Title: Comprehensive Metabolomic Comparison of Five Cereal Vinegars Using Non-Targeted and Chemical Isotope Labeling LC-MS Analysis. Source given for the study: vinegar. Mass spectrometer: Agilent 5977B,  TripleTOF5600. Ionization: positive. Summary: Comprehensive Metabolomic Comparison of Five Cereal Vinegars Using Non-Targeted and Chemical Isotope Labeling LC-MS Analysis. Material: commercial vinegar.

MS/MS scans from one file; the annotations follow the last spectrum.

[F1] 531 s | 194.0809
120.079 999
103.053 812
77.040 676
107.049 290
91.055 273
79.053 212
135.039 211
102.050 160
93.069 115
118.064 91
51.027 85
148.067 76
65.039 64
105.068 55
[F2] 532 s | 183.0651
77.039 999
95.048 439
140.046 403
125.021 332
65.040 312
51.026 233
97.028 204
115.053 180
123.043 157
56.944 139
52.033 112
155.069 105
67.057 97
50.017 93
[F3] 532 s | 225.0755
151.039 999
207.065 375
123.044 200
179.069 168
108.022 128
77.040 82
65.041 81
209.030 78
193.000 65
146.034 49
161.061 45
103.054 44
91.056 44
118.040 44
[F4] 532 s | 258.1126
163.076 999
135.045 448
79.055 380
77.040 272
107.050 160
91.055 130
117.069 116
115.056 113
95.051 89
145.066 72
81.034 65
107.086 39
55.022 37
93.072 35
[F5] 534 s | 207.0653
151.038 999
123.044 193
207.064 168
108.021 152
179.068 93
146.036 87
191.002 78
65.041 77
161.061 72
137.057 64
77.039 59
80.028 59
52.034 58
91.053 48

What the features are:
F1 (194.0809): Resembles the [M+H]+ spectrum of N-acetylphenylalanine (CC(O)=NC(Cc1ccccc1)C(=O)O, m/z 208.0968); the precursor differs by -CH2. Likely C10H11NO3, observed as [M+H]+. Treat the relationship as a lead only.
Fragment ions: m/z 107.049 C7H7O+ loss of C3H5NO2; m/z 103.053 C8H7+ loss of C2H5NO3; m/z 93.069 C7H9+ loss of C3H3NO3; m/z 91.055 C7H7+ loss of C3H5NO3; m/z 79.053 C6H7+ loss of C4H5NO3; m/z 77.040 C6H5+ loss of C4H7NO3; m/z 65.039 C5H5+ loss of C5H7NO3
F2 (183.0651): Ion C9H11O4+, likely [M+H]+ of C9H10O4; structure open.
Fragment ions: m/z 155.069 C8H11O3+ loss of CO; m/z 97.028 C5H5O2+ loss of C4H6O2; m/z 95.048 C6H7O+ loss of C3H4O3; m/z 77.039 C6H5+ loss of C3H6O4; m/z 65.040 C5H5+ loss of C4H6O4
F3 (225.0755): Ion C11H13O5+, likely [M+H]+ of C11H12O5; structure open. Class: Organooxygen compounds.
Possible structures for C11H12O5 [M+H]+ (probability): 10% 4-(4-hydroxy-3-methoxyphenyl)-4-oxobutanoic acid, COc1cc(C(=O)CCC(=O)O)ccc1O; 90% none of these
Fragment ions: m/z 207.065 C11H11O4+ loss of H2O; m/z 161.061 C10H9O2+ loss of CH2O2 + H2O; m/z 151.039 C8H7O3+ loss of C3H6O2; m/z 123.044 C7H7O2+ loss of C4H6O3; m/z 103.054 C8H7+ loss of C3H6O5
F4 (258.1126): Composition C15H16NO3+; not identified further.
Fragment ions: m/z 163.076 C10H11O2+ loss of C5H5NO; m/z 135.045 C8H7O2+ loss of C7H9NO; m/z 117.069 C9H9+ loss of C6H7NO3; m/z 107.050 C7H7O+ loss of C8H9NO2; m/z 91.055 C7H7+ loss of C8H9NO3; m/z 81.034 C5H5O+ loss of C10H11NO2; m/z 79.055 C6H7+ loss of C9H9NO3
F5 (207.0653): Composition C11H11O4+; not identified further. This ion alone may not settle the call.
Fragment ions: m/z 207.064 C11H11O4+ precursor; m/z 151.038 C8H7O3+ loss of C3H4O; m/z 123.044 C7H7O2+ loss of C4H4O2; m/z 77.039 C6H5+ loss of C5H6O4
